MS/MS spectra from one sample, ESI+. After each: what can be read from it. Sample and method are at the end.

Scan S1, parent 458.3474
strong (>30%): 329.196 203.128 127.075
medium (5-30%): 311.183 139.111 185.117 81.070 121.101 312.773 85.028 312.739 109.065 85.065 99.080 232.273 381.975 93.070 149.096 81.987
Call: Likely formula C25H44O6 ([M+NH4]+, ion C25H48NO6+). Confidence 0.96. Retention time: 11.0 min.
Assigned peaks: 329.196 C17H29O6+ loss of C8H19N; 203.128 C10H19O4+; 185.117 C10H17O3+; 149.096 C10H13O+; 139.111 C9H15O+; 127.075 C7H11O2+; 121.101 C9H13+; 109.065 C7H9O+; 99.080 C6H11O+; 93.070 C7H9+; 85.065 C5H9O+; 85.028 C4H5O2+; 81.070 C6H9+

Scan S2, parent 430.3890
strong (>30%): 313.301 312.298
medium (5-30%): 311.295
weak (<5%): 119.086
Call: Unassigned. Retention time: 10.4 min.

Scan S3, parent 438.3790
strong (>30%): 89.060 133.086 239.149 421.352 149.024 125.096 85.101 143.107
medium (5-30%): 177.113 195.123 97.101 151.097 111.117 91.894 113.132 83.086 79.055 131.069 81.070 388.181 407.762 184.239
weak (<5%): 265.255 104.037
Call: Likely formula C23H48O6 ([M+NH4]+, ion C23H52NO6+). Confidence 0.94. Retention time: 10.7 min.
Assigned peaks: 421.352 C23H49O6+ loss of NH3; 239.149 C10H23O6+ loss of C13H29N; 195.123 C8H19O5+; 151.097 C6H15O4+; 143.107 C8H15O2+; 125.096 C8H13O+; 113.132 C8H17+; 111.117 C8H15+; 97.101 C7H13+; 85.101 C6H13+; 83.086 C6H11+; 81.070 C6H9+; 79.055 C6H7+
Candidates for C23H48O6 [M+NH4]+, with the chance of each: 2-[2-[2-[2-(2-tridecoxyethoxy)ethoxy]ethoxy]ethoxy]ethanol, CCCCCCCCCCCCCOCCOCCOCCOCCOCCO, p=30%; not listed, p=70%

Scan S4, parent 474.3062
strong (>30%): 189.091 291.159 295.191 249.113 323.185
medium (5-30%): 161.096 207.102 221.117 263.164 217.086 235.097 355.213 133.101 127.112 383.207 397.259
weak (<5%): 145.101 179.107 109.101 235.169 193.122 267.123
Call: Likely formula C24H40O8 ([M+NH4]+, ion C24H44NO8+). Confidence 0.96. Retention time: 10.7 min.
Assigned peaks: 397.259 C22H37O6+ loss of C2H7NO2; 355.213 C19H31O6+ loss of C5H13NO2; 295.191 C17H27O4+ loss of C7H17NO4; 249.113 C14H17O4+; 235.097 C13H15O4+; 221.117 C13H17O3+; 217.086 C13H13O3+; 207.102 C12H15O3+; 189.091 C12H13O2+; 161.096 C11H13O+; 145.101 C11H13+; 133.101 C10H13+; 127.112 C8H15O+

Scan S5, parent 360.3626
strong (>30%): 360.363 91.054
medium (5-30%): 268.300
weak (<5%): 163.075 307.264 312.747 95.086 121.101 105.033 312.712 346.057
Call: Cetalkonium, CCCCCCCCCCCCCCCC[N+](C)(C)Cc1ccccc1 or a close isomer (C25H46N, [M]+). Confidence 0.91. Retention time: 10.6 min.
Assigned peaks: 360.363 precursor; 268.300 C18H38N+ loss of C7H8; 95.086 C7H11+; 91.054 C7H7+
Candidates for C25H46N [M]+, with the chance of each: Cetalkonium, CCCCCCCCCCCCCCCC[N+](C)(C)Cc1ccccc1, p=91%; not listed, p=9%

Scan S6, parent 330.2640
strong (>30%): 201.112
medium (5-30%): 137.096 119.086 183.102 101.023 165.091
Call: Composition C18H36NO4+; not identified further. Confidence 1.00. Retention time: 10.6 min.
Assigned peaks: 201.112 C10H17O4+ loss of C8H19N; 165.091 C10H13O2+ loss of C8H23NO2; 137.096 C9H13O+ loss of C9H23NO3; 119.086 C9H11+; 101.023 C4H5O3+

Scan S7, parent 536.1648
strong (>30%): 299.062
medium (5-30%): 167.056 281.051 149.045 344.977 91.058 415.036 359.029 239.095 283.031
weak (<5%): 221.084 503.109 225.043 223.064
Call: No confident match or formula. Retention time: 11.4 min.

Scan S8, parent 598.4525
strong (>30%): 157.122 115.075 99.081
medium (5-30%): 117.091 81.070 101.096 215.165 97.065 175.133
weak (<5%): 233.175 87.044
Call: Likely formula C30H60O10 ([M+NH4]+, ion C30H64NO10+). Likely class: Organooxygen compounds. Confidence 0.91. Retention time: 10.2 min.
Assigned peaks: 215.165 C12H23O3+; 175.133 C9H19O3+; 157.122 C9H17O2+; 117.091 C6H13O2+; 115.075 C6H11O2+; 101.096 C6H13O+; 99.081 C6H11O+; 97.065 C6H9O+; 81.070 C6H9+
Candidates for C30H60O10 [M+NH4]+, with the chance of each: C=CCOCC(C)OCC(C)OCC(C)OCC(C)OCC(C)OCC(C)OCC(C)OCC(C)OCC(C)O (in silico), p=16%; C=CCOC(C)COC(C)COC(C)COC(C)COC(C)COC(C)COC(C)COC(C)COC(C)CO (in silico), p=4%; 1,5,9,13,17,21,25,29,33,37-decaoxacyclotetracontane, C1COCCCOCCCOCCCOCCCOCCCOCCCOCCCOCCCOCCCOC1, p=3%; not listed, p=77%

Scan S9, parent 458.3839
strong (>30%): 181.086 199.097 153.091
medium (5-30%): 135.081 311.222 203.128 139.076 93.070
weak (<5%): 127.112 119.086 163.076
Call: Composition C26H52NO5+; not identified further. Confidence 0.98. Retention time: 11.6 min.
Assigned peaks: 203.128 C10H19O4+; 199.097 C10H15O4+; 181.086 C10H13O3+; 153.091 C9H13O2+; 139.076 C8H11O2+; 135.081 C9H11O+; 127.112 C8H15O+; 93.070 C7H9+

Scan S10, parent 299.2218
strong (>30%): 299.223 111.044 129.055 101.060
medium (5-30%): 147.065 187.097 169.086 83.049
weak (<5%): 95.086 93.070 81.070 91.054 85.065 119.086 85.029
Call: Likely formula C17H30O4 ([M+H]+, ion C17H31O4+). Confidence 0.85. Retention time: 10.2 min.
Assigned peaks: 299.223 precursor; 187.097 C9H15O4+ loss of C8H16; 169.086 C9H13O3+ loss of C8H18O; 147.065 C6H11O4+ loss of C11H20; 129.055 C6H9O3+ loss of C11H22O; 111.044 C6H7O2+ loss of C11H24O2; 101.060 C5H9O2+ loss of C12H22O2; 95.086 C7H11+; 93.070 C7H9+; 83.049 C5H7O+; 81.070 C6H9+

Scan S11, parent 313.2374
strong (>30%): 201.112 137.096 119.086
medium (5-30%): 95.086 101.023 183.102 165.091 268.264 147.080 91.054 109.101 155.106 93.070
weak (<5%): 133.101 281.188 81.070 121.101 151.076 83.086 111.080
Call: Likely formula C18H32O4 ([M+H]+, ion C18H33O4+). Confidence 0.97. Retention time: 10.6 min.
Assigned peaks: 201.112 C10H17O4+ loss of C8H16; 183.102 C10H15O3+ loss of C8H18O; 165.091 C10H13O2+ loss of C8H20O2; 155.106 C9H15O2+ loss of C9H18O2; 147.080 C10H11O+ loss of C8H22O3; 137.096 C9H13O+ loss of C9H20O3; 133.101 C10H13+ loss of C8H20O4; 119.086 C9H11+ loss of C9H22O4; 109.101 C8H13+; 101.023 C4H5O3+; 95.086 C7H11+; 93.070 C7H9+; 91.054 C7H7+

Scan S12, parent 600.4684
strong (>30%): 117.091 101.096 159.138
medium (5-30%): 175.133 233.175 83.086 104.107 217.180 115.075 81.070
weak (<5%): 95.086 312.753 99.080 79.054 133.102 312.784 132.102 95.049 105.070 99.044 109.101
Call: Likely formula C30H62O10 ([M+NH4]+, ion C30H66NO10+). Confidence 0.92. Retention time: 10.3 min.
Assigned peaks: 233.175 C12H25O4+; 217.180 C12H25O3+; 175.133 C9H19O3+; 159.138 C9H19O2+; 117.091 C6H13O2+; 115.075 C6H11O2+; 101.096 C6H13O+; 99.080 C6H11O+; 95.086 C7H11+; 83.086 C6H11+; 81.070 C6H9+
Candidates for C30H62O10 [M+NH4]+, with the chance of each: CC(O)COC(C)COC(C)COC(C)COC(C)COC(C)COC(C)COC(C)COC(C)COC(C)C (in silico), p=12%; not listed, p=88%

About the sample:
Source given for the study: Ocean Environmental Samples
Acquired on: Q Exactive
Study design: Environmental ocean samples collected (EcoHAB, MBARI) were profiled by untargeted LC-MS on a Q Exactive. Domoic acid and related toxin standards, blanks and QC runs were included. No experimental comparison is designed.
Method: Q Exactive
Dataset: 220420 EcoHABMBARI0421 EnvMetabOrbi
MassIVE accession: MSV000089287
